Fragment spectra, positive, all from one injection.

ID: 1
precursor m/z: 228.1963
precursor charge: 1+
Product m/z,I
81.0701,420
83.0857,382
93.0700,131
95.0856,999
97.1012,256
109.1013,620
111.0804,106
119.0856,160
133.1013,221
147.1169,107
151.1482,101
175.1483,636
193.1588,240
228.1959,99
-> Ion formula C13H26NO2+; adduct and structure open. Class: Fatty Acyls. (p = 1.00). Retention time: 309 s.
Annotated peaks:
- 81.0701 C6H9+
- 83.0857 C6H11+
- 93.0700 C7H9+
- 95.0856 C7H11+
- 97.1012 C7H13+
- 109.1013 C8H13+
- 111.0804 C7H11O+
- 119.0856 C9H11+
- 133.1013 C10H13+
- 147.1169 C11H15+
- 151.1482 C11H19+
- 175.1483 C13H19+
- 193.1588 C13H21O+
- 228.1959 precursor

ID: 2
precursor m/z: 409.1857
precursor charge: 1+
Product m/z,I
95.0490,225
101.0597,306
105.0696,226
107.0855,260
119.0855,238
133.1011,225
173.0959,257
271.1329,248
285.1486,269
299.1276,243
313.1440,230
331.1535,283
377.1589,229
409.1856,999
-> Ion C21H29O8+, likely [M+H]+ of C21H28O8; structure open. (p = 0.94). Retention time: 305 s.
Annotated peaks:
- 95.0490 C6H7O+
- 101.0597 C5H9O2+
- 105.0696 C8H9+
- 107.0855 C8H11+
- 119.0855 C9H11+
- 133.1011 C10H13+
- 173.0959 C12H13O+
- 271.1329 C17H19O3+
- 285.1486 C18H21O3+
- 299.1276 C18H19O4+
- 313.1440 C19H21O4+
- 331.1535 C19H23O5+
- 377.1589 C20H25O7+
- 409.1856 precursor

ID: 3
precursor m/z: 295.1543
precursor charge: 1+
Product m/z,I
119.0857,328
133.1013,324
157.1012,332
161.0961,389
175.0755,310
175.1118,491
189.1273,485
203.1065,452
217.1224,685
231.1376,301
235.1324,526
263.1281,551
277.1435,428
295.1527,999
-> Ion C16H23O5+, likely [M+H]+ of C16H22O5; structure open. (p = 0.85). Retention time: 297 s.
Annotated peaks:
- 119.0857 C9H11+
- 133.1013 C10H13+
- 157.1012 C12H13+
- 161.0961 C11H13O+
- 175.0755 C11H11O2+
- 175.1118 C12H15O+
- 189.1273 C13H17O+
- 203.1065 C13H15O2+
- 217.1224 C14H17O2+
- 231.1376 C15H19O2+
- 235.1324 C14H19O3+
- 263.1281 C15H19O4+
- 277.1435 C16H21O4+
- 295.1527 precursor

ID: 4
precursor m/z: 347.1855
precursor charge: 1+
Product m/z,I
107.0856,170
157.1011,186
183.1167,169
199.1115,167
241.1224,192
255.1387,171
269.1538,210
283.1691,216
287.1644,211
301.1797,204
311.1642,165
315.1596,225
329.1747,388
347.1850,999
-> Ion formula C20H27O5+; adduct and structure open. (p = 1.00). Retention time: 302 s.
Annotated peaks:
- 107.0856 C8H11+
- 157.1011 C12H13+
- 183.1167 C14H15+
- 199.1115 C14H15O+
- 241.1224 C16H17O2+
- 255.1387 C17H19O2+
- 269.1538 C18H21O2+
- 283.1691 C19H23O2+
- 287.1644 C18H23O3+
- 301.1797 C19H25O3+
- 311.1642 C20H23O3+
- 315.1596 C19H23O4+
- 329.1747 C20H25O4+
- 347.1850 precursor

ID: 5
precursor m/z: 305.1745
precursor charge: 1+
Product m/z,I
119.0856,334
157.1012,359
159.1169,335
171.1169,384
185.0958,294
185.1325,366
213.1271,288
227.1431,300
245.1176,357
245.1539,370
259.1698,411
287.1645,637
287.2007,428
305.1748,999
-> Ion formula C18H25O4+; adduct and structure open. (p = 1.00). Retention time: 316 s.
Annotated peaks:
- 119.0856 C9H11+
- 157.1012 C12H13+
- 159.1169 C12H15+
- 171.1169 C13H15+
- 185.0958 C13H13O+
- 185.1325 C14H17+
- 213.1271 C15H17O+
- 227.1431 C16H19O+
- 245.1176 C15H17O3+
- 245.1539 C16H21O2+
- 259.1698 C17H23O2+
- 287.1645 C18H23O3+
- 305.1748 precursor

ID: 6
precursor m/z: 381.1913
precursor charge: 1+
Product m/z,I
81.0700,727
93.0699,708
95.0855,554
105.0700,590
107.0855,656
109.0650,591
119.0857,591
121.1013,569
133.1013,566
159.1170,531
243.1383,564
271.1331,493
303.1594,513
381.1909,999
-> Ion C20H29O7+, likely [M+H]+ of C20H28O7; structure open. (p = 0.96). Retention time: 313 s.
Annotated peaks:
- 81.0700 C6H9+
- 93.0699 C7H9+
- 95.0855 C7H11+
- 105.0700 C8H9+
- 107.0855 C8H11+
- 109.0650 C7H9O+
- 119.0857 C9H11+
- 121.1013 C9H13+
- 133.1013 C10H13+
- 159.1170 C12H15+
- 243.1383 C16H19O2+
- 271.1331 C17H19O3+
- 303.1594 C18H23O4+
- 381.1909 precursor

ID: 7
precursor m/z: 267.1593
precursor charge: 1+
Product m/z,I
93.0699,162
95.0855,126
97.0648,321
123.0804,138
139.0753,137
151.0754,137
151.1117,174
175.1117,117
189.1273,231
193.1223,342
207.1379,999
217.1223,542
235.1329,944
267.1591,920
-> Ion formula C15H23O4+; adduct and structure open. (p = 1.00). Retention time: 303 s.
Annotated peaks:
- 93.0699 C7H9+
- 95.0855 C7H11+
- 97.0648 C6H9O+
- 123.0804 C8H11O+
- 139.0753 C8H11O2+
- 151.0754 C9H11O2+
- 151.1117 C10H15O+
- 175.1117 C12H15O+
- 189.1273 C13H17O+
- 193.1223 C12H17O2+
- 207.1379 C13H19O2+
- 217.1223 C14H17O2+
- 235.1329 C14H19O3+
- 267.1591 precursor

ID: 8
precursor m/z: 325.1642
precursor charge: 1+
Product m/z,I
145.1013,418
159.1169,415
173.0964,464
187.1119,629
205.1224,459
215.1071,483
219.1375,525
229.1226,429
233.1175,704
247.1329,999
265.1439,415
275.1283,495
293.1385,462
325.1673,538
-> Unknown. Retention time: 306 s.

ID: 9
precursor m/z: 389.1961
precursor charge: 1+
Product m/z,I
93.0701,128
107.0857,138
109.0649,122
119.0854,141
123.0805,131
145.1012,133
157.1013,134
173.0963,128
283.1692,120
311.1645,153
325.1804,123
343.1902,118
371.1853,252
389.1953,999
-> Ion formula C22H29O6+; adduct and structure open. (p = 1.00). Retention time: 306 s.
Annotated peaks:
- 93.0701 C7H9+
- 107.0857 C8H11+
- 109.0649 C7H9O+
- 119.0854 C9H11+
- 123.0805 C8H11O+
- 145.1012 C11H13+
- 157.1013 C12H13+
- 173.0963 C12H13O+
- 283.1692 C19H23O2+
- 311.1645 C20H23O3+
- 325.1804 C21H25O3+
- 343.1902 C21H27O4+
- 371.1853 C22H27O5+
- 389.1953 precursor

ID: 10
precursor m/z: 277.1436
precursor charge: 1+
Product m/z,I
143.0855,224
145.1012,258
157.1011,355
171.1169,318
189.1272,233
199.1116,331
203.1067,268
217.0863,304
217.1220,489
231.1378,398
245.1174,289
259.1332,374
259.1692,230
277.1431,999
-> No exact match. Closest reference: a known compound, CC(C(=O)O)=C1CCC2(C)CCC(=O)C(C)C2C1=O ([M+H]+ 265.1434), shifted by +12.0000 (+C). 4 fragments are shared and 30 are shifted. Likely C16H20O4, observed as [M+H]+. Treat the relationship as a lead only. Retention time: 305 s.
Annotated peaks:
- 143.0855 C11H11+
- 145.1012 C11H13+
- 157.1011 C12H13+
- 171.1169 C13H15+
- 189.1272 C13H17O+
- 203.1067 C13H15O2+
- 217.1220 C14H17O2+
- 231.1378 C15H19O2+
- 259.1332 C16H19O3+
- 277.1431 precursor

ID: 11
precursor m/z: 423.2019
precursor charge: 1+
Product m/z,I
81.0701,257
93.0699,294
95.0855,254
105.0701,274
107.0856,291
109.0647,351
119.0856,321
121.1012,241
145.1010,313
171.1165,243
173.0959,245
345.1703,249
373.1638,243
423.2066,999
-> Unassigned. Retention time: 313 s.

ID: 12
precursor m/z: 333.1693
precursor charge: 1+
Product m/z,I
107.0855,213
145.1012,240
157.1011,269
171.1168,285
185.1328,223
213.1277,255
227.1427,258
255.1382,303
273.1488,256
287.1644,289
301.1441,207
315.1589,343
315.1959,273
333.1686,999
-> Ion formula C19H25O5+; adduct and structure open. (p = 1.00). Retention time: 312 s.
Annotated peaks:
- 107.0855 C8H11+
- 145.1012 C11H13+
- 157.1011 C12H13+
- 171.1168 C13H15+
- 185.1328 C14H17+
- 213.1277 C15H17O+
- 227.1427 C16H19O+
- 255.1382 C17H19O2+
- 273.1488 C17H21O3+
- 287.1644 C18H23O3+
- 301.1441 C18H21O4+
- 315.1589 C19H23O4+
- 333.1686 precursor

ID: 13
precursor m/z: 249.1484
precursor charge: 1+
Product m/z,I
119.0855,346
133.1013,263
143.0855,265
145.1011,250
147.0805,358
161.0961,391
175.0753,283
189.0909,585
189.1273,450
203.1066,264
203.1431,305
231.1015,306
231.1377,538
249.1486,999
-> Ion formula C15H21O3+; adduct and structure open. (p = 1.00). Retention time: 298 s.
Annotated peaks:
- 119.0855 C9H11+
- 133.1013 C10H13+
- 143.0855 C11H11+
- 145.1011 C11H13+
- 147.0805 C10H11O+
- 161.0961 C11H13O+
- 175.0753 C11H11O2+
- 189.0909 C12H13O2+
- 189.1273 C13H17O+
- 203.1066 C13H15O2+
- 203.1431 C14H19O+
- 231.1377 C15H19O2+
- 249.1486 precursor

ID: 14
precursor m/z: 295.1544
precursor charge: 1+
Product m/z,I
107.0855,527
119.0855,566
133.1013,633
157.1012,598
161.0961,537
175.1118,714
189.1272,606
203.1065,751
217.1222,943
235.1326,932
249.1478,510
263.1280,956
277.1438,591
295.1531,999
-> Ion C16H23O5+, likely [M+H]+ of C16H22O5; structure open. (p = 0.89). Retention time: 302 s.
Annotated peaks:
- 107.0855 C8H11+
- 119.0855 C9H11+
- 133.1013 C10H13+
- 157.1012 C12H13+
- 161.0961 C11H13O+
- 175.1118 C12H15O+
- 189.1272 C13H17O+
- 203.1065 C13H15O2+
- 217.1222 C14H17O2+
- 235.1326 C14H19O3+
- 249.1478 C15H21O3+
- 263.1280 C15H19O4+
- 277.1438 C16H21O4+
- 295.1531 precursor

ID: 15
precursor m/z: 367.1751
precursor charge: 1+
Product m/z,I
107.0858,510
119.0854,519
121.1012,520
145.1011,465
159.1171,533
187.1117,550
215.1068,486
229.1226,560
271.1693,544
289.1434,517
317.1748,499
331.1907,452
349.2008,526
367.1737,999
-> Ion formula C19H27O7+; adduct and structure open. (p = 1.00). Retention time: 314 s.
Annotated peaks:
- 107.0858 C8H11+
- 119.0854 C9H11+
- 121.1012 C9H13+
- 145.1011 C11H13+
- 159.1171 C12H15+
- 187.1117 C13H15O+
- 215.1068 C14H15O2+
- 229.1226 C15H17O2+
- 271.1693 C18H23O2+
- 289.1434 C17H21O4+
- 367.1737 precursor

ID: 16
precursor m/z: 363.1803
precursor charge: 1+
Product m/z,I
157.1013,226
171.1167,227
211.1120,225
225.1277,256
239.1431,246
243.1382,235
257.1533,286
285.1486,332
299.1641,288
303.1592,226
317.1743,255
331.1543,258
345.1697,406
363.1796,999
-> Ion formula C20H27O6+; adduct and structure open. (p = 1.00). Retention time: 302 s.
Annotated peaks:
- 157.1013 C12H13+
- 171.1167 C13H15+
- 211.1120 C15H15O+
- 225.1277 C16H17O+
- 239.1431 C17H19O+
- 243.1382 C16H19O2+
- 257.1533 C17H21O2+
- 285.1486 C18H21O3+
- 299.1641 C19H23O3+
- 303.1592 C18H23O4+
- 317.1743 C19H25O4+
- 331.1543 C19H23O5+
- 345.1697 C20H25O5+
- 363.1796 precursor

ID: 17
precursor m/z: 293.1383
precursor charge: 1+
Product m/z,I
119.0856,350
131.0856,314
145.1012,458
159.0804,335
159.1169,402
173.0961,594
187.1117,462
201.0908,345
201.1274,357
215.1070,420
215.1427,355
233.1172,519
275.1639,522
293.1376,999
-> Ion formula C16H21O5+; adduct and structure open. (p = 1.00). Retention time: 303 s.
Annotated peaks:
- 119.0856 C9H11+
- 131.0856 C10H11+
- 145.1012 C11H13+
- 159.0804 C11H11O+
- 159.1169 C12H15+
- 173.0961 C12H13O+
- 187.1117 C13H15O+
- 201.0908 C13H13O2+
- 201.1274 C14H17O+
- 215.1070 C14H15O2+
- 215.1427 C15H19O+
- 233.1172 C14H17O3+
- 293.1376 precursor

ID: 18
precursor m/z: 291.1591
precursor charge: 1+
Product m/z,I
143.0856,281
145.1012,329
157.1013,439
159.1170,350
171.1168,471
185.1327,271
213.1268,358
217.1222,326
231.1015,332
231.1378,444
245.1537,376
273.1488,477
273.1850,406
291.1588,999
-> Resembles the [M+H-H2O]+ spectrum of artemisinin (CC1CCC2C(C)C(=O)OC3OC4(C)CCC1C32OO4, m/z 265.1434); the precursor differs by +C2H2. (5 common, 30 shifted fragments) That gives C17H23O4+. Treat the relationship as a lead only. Retention time: 313 s.
Annotated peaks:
- 143.0856 C11H11+
- 145.1012 C11H13+
- 157.1013 C12H13+
- 159.1170 C12H15+
- 171.1168 C13H15+
- 185.1327 C14H17+
- 213.1268 C15H17O+
- 217.1222 C14H17O2+
- 231.1378 C15H19O2+
- 245.1537 C16H21O2+
- 273.1488 C17H21O3+
- 291.1588 precursor

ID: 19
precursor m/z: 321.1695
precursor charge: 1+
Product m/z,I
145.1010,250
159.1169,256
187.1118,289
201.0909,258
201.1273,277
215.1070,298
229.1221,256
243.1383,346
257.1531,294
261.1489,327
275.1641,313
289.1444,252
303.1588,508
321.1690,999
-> Ion formula C18H25O5+; adduct and structure open. (p = 1.00). Retention time: 299 s.
Annotated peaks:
- 145.1010 C11H13+
- 159.1169 C12H15+
- 187.1118 C13H15O+
- 201.0909 C13H13O2+
- 201.1273 C14H17O+
- 215.1070 C14H15O2+
- 229.1221 C15H17O2+
- 243.1383 C16H19O2+
- 257.1531 C17H21O2+
- 261.1489 C16H21O3+
- 275.1641 C17H23O3+
- 289.1444 C17H21O4+
- 303.1588 C18H23O4+
- 321.1690 precursor

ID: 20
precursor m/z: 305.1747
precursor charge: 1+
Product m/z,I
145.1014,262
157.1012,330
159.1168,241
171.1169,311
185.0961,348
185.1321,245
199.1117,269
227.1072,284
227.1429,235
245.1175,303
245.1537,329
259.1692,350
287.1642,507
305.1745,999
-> Ion formula C18H25O4+; adduct and structure open. (p = 1.00). Retention time: 310 s.
Annotated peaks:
- 145.1014 C11H13+
- 157.1012 C12H13+
- 159.1168 C12H15+
- 171.1169 C13H15+
- 185.0961 C13H13O+
- 185.1321 C14H17+
- 199.1117 C14H15O+
- 227.1072 C15H15O2+
- 227.1429 C16H19O+
- 245.1175 C15H17O3+
- 245.1537 C16H21O2+
- 259.1692 C17H23O2+
- 287.1642 C18H23O3+
- 305.1745 precursor

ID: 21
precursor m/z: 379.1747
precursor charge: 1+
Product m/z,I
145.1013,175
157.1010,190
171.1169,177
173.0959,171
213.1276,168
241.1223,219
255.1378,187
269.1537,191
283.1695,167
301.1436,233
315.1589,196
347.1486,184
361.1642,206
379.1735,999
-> Ion formula C20H27O7+; adduct and structure open. (p = 1.00). Retention time: 304 s.
Annotated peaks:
- 145.1013 C11H13+
- 157.1010 C12H13+
- 171.1169 C13H15+
- 173.0959 C12H13O+
- 213.1276 C15H17O+
- 241.1223 C16H17O2+
- 255.1378 C17H19O2+
- 269.1537 C18H21O2+
- 283.1695 C19H23O2+
- 301.1436 C18H21O4+
- 315.1589 C19H23O4+
- 347.1486 C19H23O6+
- 361.1642 C20H25O6+
- 379.1735 precursor

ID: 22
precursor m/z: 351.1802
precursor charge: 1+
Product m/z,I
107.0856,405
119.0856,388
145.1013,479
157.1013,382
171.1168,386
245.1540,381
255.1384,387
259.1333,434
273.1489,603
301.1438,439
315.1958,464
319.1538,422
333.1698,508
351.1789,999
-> Ion C19H27O6+, likely [M+H]+ of C19H26O6; structure open. (p = 0.89). Retention time: 316 s.
Annotated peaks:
- 107.0856 C8H11+
- 119.0856 C9H11+
- 145.1013 C11H13+
- 157.1013 C12H13+
- 171.1168 C13H15+
- 245.1540 C16H21O2+
- 255.1384 C17H19O2+
- 259.1333 C16H19O3+
- 273.1489 C17H21O3+
- 301.1438 C18H21O4+
- 319.1538 C18H23O5+
- 333.1698 C19H25O5+
- 351.1789 precursor

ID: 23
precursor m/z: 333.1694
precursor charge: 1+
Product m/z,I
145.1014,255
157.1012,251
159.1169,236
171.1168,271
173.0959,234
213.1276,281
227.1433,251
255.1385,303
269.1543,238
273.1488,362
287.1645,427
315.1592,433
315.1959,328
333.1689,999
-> Ion formula C19H25O5+; adduct and structure open. (p = 1.00). Retention time: 307 s.
Annotated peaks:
- 145.1014 C11H13+
- 157.1012 C12H13+
- 159.1169 C12H15+
- 171.1168 C13H15+
- 173.0959 C12H13O+
- 213.1276 C15H17O+
- 227.1433 C16H19O+
- 255.1385 C17H19O2+
- 269.1543 C18H21O2+
- 273.1488 C17H21O3+
- 287.1645 C18H23O3+
- 315.1592 C19H23O4+
- 333.1689 precursor

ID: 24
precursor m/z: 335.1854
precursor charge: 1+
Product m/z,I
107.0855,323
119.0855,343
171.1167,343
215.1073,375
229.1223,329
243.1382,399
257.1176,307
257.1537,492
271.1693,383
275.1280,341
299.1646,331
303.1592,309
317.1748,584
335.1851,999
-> Ion formula C19H27O5+; adduct and structure open. (p = 1.00). Retention time: 304 s.
Annotated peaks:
- 107.0855 C8H11+
- 119.0855 C9H11+
- 171.1167 C13H15+
- 215.1073 C14H15O2+
- 229.1223 C15H17O2+
- 243.1382 C16H19O2+
- 257.1176 C16H17O3+
- 257.1537 C17H21O2+
- 271.1693 C18H23O2+
- 275.1280 C16H19O4+
- 299.1646 C19H23O3+
- 303.1592 C18H23O4+
- 317.1748 C19H25O4+
- 335.1851 precursor

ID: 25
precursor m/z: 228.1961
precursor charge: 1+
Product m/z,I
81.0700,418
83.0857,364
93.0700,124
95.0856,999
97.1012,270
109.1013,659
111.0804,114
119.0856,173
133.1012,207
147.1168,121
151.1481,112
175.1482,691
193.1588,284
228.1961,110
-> Ion formula C13H26NO2+; adduct and structure open. Class: Fatty Acyls. (p = 1.00). Retention time: 315 s.
Annotated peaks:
- 81.0700 C6H9+
- 83.0857 C6H11+
- 93.0700 C7H9+
- 95.0856 C7H11+
- 97.1012 C7H13+
- 109.1013 C8H13+
- 111.0804 C7H11O+
- 119.0856 C9H11+
- 133.1012 C10H13+
- 147.1168 C11H15+
- 151.1481 C11H19+
- 175.1482 C13H19+
- 193.1588 C13H21O+
- 228.1961 precursor

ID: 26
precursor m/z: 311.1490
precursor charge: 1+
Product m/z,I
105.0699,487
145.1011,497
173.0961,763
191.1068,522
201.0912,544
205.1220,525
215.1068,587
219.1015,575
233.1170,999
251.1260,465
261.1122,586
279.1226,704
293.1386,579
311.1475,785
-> Ion C16H23O6+, likely [M+H]+ of C16H22O6; structure open. (p = 0.91). Retention time: 296 s.
Annotated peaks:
- 105.0699 C8H9+
- 145.1011 C11H13+
- 173.0961 C12H13O+
- 191.1068 C12H15O2+
- 201.0912 C13H13O2+
- 205.1220 C13H17O2+
- 215.1068 C14H15O2+
- 219.1015 C13H15O3+
- 233.1170 C14H17O3+
- 261.1122 C15H17O4+
- 279.1226 C15H19O5+
- 293.1386 C16H21O5+
- 311.1475 precursor

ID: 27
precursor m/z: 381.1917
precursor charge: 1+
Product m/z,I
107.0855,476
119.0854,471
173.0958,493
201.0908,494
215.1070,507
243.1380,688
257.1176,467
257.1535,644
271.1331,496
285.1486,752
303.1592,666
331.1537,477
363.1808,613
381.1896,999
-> Ion C20H29O7+, likely [M+H]+ of C20H28O7; structure open. (p = 0.97). Retention time: 296 s.
Annotated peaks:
- 107.0855 C8H11+
- 119.0854 C9H11+
- 173.0958 C12H13O+
- 201.0908 C13H13O2+
- 215.1070 C14H15O2+
- 243.1380 C16H19O2+
- 257.1535 C17H21O2+
- 271.1331 C17H19O3+
- 285.1486 C18H21O3+
- 303.1592 C18H23O4+
- 331.1537 C19H23O5+
- 363.1808 C20H27O6+
- 381.1896 precursor

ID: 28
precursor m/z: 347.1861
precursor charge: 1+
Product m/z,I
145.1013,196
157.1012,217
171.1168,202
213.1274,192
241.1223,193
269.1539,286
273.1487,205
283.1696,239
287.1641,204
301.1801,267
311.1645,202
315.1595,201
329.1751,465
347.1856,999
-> Ion formula C20H27O5+; adduct and structure open. (p = 1.00). Retention time: 310 s.
Annotated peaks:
- 145.1013 C11H13+
- 157.1012 C12H13+
- 171.1168 C13H15+
- 213.1274 C15H17O+
- 241.1223 C16H17O2+
- 269.1539 C18H21O2+
- 273.1487 C17H21O3+
- 283.1696 C19H23O2+
- 287.1641 C18H23O3+
- 301.1801 C19H25O3+
- 311.1645 C20H23O3+
- 315.1595 C19H23O4+
- 329.1751 C20H25O4+
- 347.1856 precursor

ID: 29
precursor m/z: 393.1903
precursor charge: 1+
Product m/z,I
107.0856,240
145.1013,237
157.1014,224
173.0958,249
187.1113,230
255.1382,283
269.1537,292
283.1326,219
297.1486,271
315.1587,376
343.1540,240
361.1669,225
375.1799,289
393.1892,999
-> Ion formula C21H29O7+; adduct and structure open. (p = 1.00). Retention time: 300 s.
Annotated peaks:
- 107.0856 C8H11+
- 145.1013 C11H13+
- 157.1014 C12H13+
- 173.0958 C12H13O+
- 187.1113 C13H15O+
- 255.1382 C17H19O2+
- 269.1537 C18H21O2+
- 283.1326 C18H19O3+
- 297.1486 C19H21O3+
- 315.1587 C19H23O4+
- 343.1540 C20H23O5+
- 375.1799 C21H27O6+
- 393.1892 precursor

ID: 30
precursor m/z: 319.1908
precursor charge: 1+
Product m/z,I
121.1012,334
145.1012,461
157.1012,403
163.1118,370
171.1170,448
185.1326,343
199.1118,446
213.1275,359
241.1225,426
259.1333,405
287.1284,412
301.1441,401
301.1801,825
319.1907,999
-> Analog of parthenolide (C=C1C(=O)OC2C1CCC(C)=CCCC1(C)OC21); mass difference +70.0419, +C4H6O. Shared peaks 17, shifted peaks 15. Ion C19H27O4+, neutral C19H26O4. The scaffold is a hypothesis. Retention time: 314 s.
Annotated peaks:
- 121.1012 C9H13+
- 145.1012 C11H13+
- 157.1012 C12H13+
- 163.1118 C11H15O+
- 171.1170 C13H15+
- 185.1326 C14H17+
- 199.1118 C14H15O+
- 213.1275 C15H17O+
- 241.1225 C16H17O2+
- 259.1333 C16H19O3+
- 301.1801 C19H25O3+
- 319.1907 precursor

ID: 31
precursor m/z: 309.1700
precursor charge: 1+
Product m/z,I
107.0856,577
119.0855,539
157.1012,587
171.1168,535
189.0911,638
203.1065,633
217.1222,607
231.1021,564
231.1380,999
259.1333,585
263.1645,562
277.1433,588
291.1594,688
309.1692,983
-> Ion formula C17H25O5+; adduct and structure open. (p = 0.99). Retention time: 298 s.
Annotated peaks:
- 107.0856 C8H11+
- 119.0855 C9H11+
- 157.1012 C12H13+
- 171.1168 C13H15+
- 189.0911 C12H13O2+
- 203.1065 C13H15O2+
- 217.1222 C14H17O2+
- 231.1021 C14H15O3+
- 231.1380 C15H19O2+
- 259.1333 C16H19O3+
- 263.1645 C16H23O3+
- 277.1433 C16H21O4+
- 291.1594 C17H23O4+
- 309.1692 precursor

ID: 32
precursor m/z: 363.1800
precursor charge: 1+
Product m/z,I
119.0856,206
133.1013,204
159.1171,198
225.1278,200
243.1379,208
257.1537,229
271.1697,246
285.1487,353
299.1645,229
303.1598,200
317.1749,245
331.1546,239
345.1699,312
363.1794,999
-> Ion formula C20H27O6+; adduct and structure open. (p = 1.00). Retention time: 313 s.
Annotated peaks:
- 119.0856 C9H11+
- 133.1013 C10H13+
- 159.1171 C12H15+
- 225.1278 C16H17O+
- 243.1379 C16H19O2+
- 257.1537 C17H21O2+
- 271.1697 C18H23O2+
- 285.1487 C18H21O3+
- 299.1645 C19H23O3+
- 303.1598 C18H23O4+
- 317.1749 C19H25O4+
- 331.1546 C19H23O5+
- 345.1699 C20H25O5+
- 363.1794 precursor

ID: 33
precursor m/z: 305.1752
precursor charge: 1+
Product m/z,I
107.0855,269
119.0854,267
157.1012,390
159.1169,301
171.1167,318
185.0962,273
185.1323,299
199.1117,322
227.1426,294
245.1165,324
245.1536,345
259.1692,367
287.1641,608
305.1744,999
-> Ion formula C18H25O4+; adduct and structure open. (p = 1.00). Retention time: 302 s.
Annotated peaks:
- 107.0855 C8H11+
- 119.0854 C9H11+
- 157.1012 C12H13+
- 159.1169 C12H15+
- 171.1167 C13H15+
- 185.0962 C13H13O+
- 185.1323 C14H17+
- 199.1117 C14H15O+
- 227.1426 C16H19O+
- 245.1165 C15H17O3+
- 245.1536 C16H21O2+
- 259.1692 C17H23O2+
- 287.1641 C18H23O3+
- 305.1744 precursor

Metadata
Source given for the study: environmental samples
Acquired on: Q Exactive
Preparation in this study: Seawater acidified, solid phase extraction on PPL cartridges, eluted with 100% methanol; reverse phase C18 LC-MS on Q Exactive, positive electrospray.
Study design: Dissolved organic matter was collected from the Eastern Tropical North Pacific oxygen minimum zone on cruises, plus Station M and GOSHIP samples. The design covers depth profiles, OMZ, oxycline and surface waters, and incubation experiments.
Extract: solid phase extraction (PPL), methanol
Material: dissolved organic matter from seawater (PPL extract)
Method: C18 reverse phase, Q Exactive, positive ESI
Study: Lab ETNP 2017 and 2018
Keywords: DOM, marine metabolomes
